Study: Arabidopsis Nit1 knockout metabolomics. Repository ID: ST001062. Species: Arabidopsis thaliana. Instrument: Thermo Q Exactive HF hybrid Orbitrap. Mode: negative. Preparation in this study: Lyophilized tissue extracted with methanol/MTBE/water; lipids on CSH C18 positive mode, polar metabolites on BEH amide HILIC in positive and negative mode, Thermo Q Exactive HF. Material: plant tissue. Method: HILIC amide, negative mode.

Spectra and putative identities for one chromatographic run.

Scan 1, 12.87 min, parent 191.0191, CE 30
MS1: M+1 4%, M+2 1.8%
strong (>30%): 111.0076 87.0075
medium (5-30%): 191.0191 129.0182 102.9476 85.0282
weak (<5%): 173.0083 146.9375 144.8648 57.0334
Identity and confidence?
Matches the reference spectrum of Citric acid. Formula C6H8O7, ion [M-H]-, structure O=C(O)CC(O)(CC(=O)O)C(=O)O. No standard was run, so an isomer is possible.
Peak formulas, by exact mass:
- 191.0191: precursor
- 173.0083: C6H5O6- loss of H2O
- 129.0182: C5H5O4- loss of CH2O3
- 111.0076: C5H3O3- loss of CH4O4
- 87.0075: C3H3O3-
- 85.0282: C4H5O2-
- 57.0334: C3H5O-

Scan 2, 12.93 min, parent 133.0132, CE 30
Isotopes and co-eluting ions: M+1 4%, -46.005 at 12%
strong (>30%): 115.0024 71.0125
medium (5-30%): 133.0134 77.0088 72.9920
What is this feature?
Ion formula C4H5O5-; adduct and structure open. Confidence 0.92.
Peak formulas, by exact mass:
- 133.0134: precursor
- 115.0024: C4H3O4- loss of H2O
- 72.9920: C2HO3- loss of C2H4O2
- 71.0125: C3H3O2- loss of CH2O3

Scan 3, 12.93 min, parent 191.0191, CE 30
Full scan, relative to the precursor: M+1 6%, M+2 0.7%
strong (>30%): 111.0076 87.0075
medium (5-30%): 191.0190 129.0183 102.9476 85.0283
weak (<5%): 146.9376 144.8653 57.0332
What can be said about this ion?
C6H8O7, seen as [M-H]-. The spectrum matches Citric acid, O=C(O)CC(O)(CC(=O)O)C(=O)O (MSI level 2). A positional isomer or stereoisomer could give the same spectrum.
Peak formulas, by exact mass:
- 191.0190: precursor
- 129.0183: C5H5O4- loss of CH2O3
- 111.0076: C5H3O3- loss of CH4O4
- 87.0075: C3H3O3-
- 85.0283: C4H5O2-
- 57.0332: C3H5O-

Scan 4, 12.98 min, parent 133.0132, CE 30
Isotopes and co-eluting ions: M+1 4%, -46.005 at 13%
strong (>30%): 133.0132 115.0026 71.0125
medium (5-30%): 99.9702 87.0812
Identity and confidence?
Ion formula C4H5O5-; adduct and structure open. Confidence 0.92.
Peak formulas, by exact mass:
- 133.0132: precursor
- 115.0026: C4H3O4- loss of H2O
- 71.0125: C3H3O2- loss of CH2O3

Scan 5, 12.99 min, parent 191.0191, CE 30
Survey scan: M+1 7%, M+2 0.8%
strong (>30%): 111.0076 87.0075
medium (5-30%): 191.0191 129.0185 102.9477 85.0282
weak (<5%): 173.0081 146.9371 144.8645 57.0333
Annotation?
[M-H]- of Citric acid (C6H8O7); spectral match. O=C(O)CC(O)(CC(=O)O)C(=O)O Stereochemistry is not determined.
Peak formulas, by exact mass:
- 191.0191: precursor
- 173.0081: C6H5O6- loss of H2O
- 129.0185: C5H5O4- loss of CH2O3
- 111.0076: C5H3O3- loss of CH4O4
- 87.0075: C3H3O3-
- 85.0282: C4H5O2-
- 57.0333: C3H5O-
